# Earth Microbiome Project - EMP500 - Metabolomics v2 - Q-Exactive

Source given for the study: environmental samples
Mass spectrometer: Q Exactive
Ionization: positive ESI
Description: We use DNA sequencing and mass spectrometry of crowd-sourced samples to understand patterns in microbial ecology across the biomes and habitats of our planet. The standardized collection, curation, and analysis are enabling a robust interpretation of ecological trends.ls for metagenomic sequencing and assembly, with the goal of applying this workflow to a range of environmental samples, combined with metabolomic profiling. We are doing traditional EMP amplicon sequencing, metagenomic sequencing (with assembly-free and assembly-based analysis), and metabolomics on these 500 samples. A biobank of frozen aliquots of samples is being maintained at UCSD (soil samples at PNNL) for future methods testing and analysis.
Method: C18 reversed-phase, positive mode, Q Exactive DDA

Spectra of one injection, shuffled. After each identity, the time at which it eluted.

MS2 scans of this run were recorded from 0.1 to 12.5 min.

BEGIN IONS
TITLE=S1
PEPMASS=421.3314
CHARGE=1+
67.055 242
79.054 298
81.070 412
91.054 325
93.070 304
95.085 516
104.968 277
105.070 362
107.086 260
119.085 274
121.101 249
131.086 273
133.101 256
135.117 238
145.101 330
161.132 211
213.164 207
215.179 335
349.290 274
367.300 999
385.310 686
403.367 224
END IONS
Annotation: Peaks explained: 385.310 C26H41O2+, 367.300 C26H39O+, 95.085 C7H11+, 81.070 C6H9+. Ion formula C26H45O4+; adduct and structure open. Likely class: Steroids and steroid derivatives. Eluted at 5.32 min.

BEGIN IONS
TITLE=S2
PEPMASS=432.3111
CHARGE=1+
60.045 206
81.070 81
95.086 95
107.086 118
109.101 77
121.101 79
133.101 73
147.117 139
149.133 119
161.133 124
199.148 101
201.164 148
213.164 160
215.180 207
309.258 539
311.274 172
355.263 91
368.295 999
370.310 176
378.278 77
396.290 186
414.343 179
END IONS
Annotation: Ion formula C26H42NO4+; adduct and structure open. Likely class: Steroids and steroid derivatives. Eluted at 5.32 min.

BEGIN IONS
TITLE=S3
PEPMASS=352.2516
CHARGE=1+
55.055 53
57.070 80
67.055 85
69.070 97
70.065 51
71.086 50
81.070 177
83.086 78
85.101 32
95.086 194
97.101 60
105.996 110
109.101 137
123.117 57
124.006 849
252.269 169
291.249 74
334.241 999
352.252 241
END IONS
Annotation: C17H38NO4S+; most likely C17H37NO4S as [M+H]+. No structure assigned. Likely class: Organic sulfonic acids and derivatives. Eluted at 5.72 min.
Candidates for C17H37NO4S [M+H]+, with the chance of each: Capnine, CC(C)CCCCCCCCCCCC(O)C(N)CS(=O)(=O)O 0.30; CCCCCCCCCCCCCCC(O)C(N)CS(=O)(=O)O (in silico) 0.08; none of these 0.62

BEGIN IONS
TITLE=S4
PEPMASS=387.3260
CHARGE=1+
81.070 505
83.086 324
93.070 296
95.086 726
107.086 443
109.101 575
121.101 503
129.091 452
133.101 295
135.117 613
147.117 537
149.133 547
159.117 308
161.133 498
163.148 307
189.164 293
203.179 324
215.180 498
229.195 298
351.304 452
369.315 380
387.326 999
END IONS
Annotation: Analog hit: 24(S)-hydroxycholesterol | CC(C)C(O)CCC(C)C1CCC2C3CC=C4CC(O)CCC4(C)C3CCC12C | [M+H-H2O]+ | delta +1.9793 | +O -CH2. Ion formula C26H43O2+. The formula is firmer than the structure. Eluted at 5.60 min.

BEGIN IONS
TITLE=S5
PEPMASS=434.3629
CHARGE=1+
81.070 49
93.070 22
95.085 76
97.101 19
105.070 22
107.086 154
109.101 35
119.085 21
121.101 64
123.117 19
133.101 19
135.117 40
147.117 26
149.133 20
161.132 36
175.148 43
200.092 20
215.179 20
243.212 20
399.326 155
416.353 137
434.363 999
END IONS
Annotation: Ion formula C27H48NO3+; adduct and structure open. Likely class: Steroids and steroid derivatives. Eluted at 5.21 min.

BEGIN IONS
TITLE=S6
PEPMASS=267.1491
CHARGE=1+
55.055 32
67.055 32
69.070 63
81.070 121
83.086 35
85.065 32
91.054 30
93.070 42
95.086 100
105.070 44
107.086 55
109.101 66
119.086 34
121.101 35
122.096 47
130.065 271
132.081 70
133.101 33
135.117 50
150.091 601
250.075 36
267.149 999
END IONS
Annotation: Assigned ions: 150.091 C9H12NO+, 132.081 C9H10N+, 130.065 C9H8N+, 109.101 C8H13+, 95.086 C7H11+, 81.070 C6H9+. Ion formula C17H19N2O+; adduct and structure open. Eluted at 5.28 min.

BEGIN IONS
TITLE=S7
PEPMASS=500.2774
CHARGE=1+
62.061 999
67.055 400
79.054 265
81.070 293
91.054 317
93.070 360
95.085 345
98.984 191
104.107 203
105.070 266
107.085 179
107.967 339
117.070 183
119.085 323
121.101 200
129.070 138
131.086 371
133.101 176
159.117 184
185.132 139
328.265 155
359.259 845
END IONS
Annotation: Lipid: LPE 20:5 (C25H42NO7P, [M+H]+). Eluted at 5.74 min.

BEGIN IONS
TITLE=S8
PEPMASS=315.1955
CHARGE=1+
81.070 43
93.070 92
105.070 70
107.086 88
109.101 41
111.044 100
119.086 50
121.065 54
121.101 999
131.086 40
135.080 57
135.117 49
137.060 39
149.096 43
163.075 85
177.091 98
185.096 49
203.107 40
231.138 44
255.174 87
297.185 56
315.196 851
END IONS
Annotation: Level 3: related to the [M+H]+ ion of Exemestane, C=C1CC2C(CCC3(C)C(=O)CCC23)C2(C)C=CC(=O)C=C12, with +H2O (+18.0106 Da). That gives C20H27O3+. The formula is firmer than the structure. Eluted at 5.55 min.

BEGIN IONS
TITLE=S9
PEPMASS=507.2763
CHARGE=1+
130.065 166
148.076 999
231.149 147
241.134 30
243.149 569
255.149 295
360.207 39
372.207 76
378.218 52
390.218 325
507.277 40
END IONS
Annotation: Ion formula C32H35N4O2+; adduct and structure open. Likely class: Indoles and derivatives. Eluted at 5.17 min.

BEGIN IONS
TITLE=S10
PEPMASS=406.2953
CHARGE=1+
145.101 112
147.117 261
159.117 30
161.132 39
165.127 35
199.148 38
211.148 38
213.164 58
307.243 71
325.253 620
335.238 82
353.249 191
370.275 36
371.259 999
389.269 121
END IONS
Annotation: Ion formula C24H40NO4+; adduct and structure open. Likely class: Steroids and steroid derivatives. Eluted at 5.55 min.

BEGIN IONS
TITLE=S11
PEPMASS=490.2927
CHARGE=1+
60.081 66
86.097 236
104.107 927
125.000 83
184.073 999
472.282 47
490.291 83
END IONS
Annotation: [M+H]+ of LPC 16:3, C24H44NO7P (rule-based lipid annotation). Eluted at 5.26 min.

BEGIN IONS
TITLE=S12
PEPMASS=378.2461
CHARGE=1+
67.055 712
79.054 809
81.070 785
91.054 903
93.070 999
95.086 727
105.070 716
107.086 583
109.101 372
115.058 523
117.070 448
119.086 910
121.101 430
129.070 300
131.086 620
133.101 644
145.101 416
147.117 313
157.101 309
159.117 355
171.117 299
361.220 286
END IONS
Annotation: Fragment formulas: 119.086 C9H11+, 93.070 C7H9+, 91.054 C7H7+, 79.054 C6H7+. Tentative composition C22H36NO2S+. Eluted at 5.75 min.

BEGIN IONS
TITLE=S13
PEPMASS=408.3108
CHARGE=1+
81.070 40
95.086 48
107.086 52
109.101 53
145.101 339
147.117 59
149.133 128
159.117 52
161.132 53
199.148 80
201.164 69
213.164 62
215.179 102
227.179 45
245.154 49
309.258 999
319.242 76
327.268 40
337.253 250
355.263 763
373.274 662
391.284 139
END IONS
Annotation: Level 3: C24H38O4 | [M+NH4]+ | 12-Ketolithocholic acid or isomer | CC(CCC(=O)O)C1CCC2C3CCC4CC(O)CCC4(C)C3CC(=O)C12C. Class: Lipids and lipid-like molecules / Steroids and steroid derivatives. Eluted at 5.43 min.

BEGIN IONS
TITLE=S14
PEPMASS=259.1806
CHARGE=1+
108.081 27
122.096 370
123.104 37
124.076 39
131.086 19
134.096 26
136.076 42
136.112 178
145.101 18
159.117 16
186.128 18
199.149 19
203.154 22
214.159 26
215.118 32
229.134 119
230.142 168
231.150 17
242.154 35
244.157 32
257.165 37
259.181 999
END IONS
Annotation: C16H23N2O+; most likely C16H22N2O as [M+H]+. No structure assigned. Eluted at 5.19 min.

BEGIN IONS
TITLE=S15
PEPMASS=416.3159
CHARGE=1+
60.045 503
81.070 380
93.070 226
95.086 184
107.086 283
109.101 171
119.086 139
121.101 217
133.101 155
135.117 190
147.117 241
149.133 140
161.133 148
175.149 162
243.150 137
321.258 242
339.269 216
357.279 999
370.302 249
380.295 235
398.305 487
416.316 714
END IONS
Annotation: Ion formula C26H42NO3+; adduct and structure open. Likely class: Steroids and steroid derivatives. Eluted at 5.30 min.

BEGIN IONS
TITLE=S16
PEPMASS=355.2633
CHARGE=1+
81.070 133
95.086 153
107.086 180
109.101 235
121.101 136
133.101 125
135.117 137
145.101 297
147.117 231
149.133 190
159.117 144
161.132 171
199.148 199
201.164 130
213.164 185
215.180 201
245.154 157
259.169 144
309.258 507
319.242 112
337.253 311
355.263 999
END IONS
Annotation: [M+H-2H2O]+ of 12-Ketolithocholic acid (C24H38O4); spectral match. C12CCC3C(CC(=O)C4(C)C(C(C)CCC(=O)O)CCC34)C1(C)CCC(O)C2. Eluted at 5.23 min.

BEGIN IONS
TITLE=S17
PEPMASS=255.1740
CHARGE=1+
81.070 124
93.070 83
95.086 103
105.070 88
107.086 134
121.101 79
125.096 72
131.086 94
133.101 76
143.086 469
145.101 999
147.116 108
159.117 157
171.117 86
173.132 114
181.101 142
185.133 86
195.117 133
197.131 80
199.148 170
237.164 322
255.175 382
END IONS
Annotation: Tentative composition C18H23O+. Eluted at 5.47 min.

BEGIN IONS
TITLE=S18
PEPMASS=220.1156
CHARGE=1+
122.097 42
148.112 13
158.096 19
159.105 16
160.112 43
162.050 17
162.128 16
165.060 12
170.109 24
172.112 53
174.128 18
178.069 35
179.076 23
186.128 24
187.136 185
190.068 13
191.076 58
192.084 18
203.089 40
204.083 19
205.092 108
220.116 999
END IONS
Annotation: C13H18NS+; most likely C13H17NS as [M+H]+. No structure assigned. Eluted at 5.33 min.

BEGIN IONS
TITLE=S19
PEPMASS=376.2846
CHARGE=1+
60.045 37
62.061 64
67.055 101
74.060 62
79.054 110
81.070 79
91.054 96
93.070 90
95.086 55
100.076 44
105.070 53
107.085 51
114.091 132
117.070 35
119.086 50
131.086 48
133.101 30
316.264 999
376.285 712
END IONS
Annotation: Ion formula C23H38NO3+; adduct and structure open. Eluted at 5.56 min.

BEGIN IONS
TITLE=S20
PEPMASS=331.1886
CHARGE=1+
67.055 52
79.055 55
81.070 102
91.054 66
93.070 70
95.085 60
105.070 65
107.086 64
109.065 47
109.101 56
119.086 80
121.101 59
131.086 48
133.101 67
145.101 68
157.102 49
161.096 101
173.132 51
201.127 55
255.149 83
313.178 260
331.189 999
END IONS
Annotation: Ion formula C18H28NaO4+; adduct and structure open. Another ion of the same compound would help confirm this. Eluted at 5.27 min.

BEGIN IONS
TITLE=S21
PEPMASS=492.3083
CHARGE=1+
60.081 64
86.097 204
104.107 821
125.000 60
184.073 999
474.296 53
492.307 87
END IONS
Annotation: Main product ions: 184.073 C5H15NO4P+, 104.107 C5H14NO+, 86.097 C5H12N+, 60.081 C3H10N+. [M+H]+ of LPC 16:2, C24H46NO7P (rule-based lipid annotation). Eluted at 5.53 min.

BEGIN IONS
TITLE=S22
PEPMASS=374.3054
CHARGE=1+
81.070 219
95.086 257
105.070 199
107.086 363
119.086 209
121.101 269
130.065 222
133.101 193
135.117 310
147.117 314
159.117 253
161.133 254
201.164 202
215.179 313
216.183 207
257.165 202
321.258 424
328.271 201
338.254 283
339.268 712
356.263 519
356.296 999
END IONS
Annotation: Ion formula C24H40NO2+; adduct and structure open. Eluted at 5.20 min.
Candidates, with the chance of each: CC(CCC(N)=O)C1CCC2C3CCC4CC(O)CCC4(C)C3CC(O)C12C as [M+H-H2O]+ 0.30; CC(CCC(N)=O)C1CCC2C3CCC4CC(=O)CCC4(C)C3CCC12C as [M+H]+ (in silico) 0.06; CC(CCC(=O)O)C1CCC2C3CCC4CC(N)CCC4(C)C3CC(O)C12C as [M+H-H2O]+ 0.04; none of these 0.60
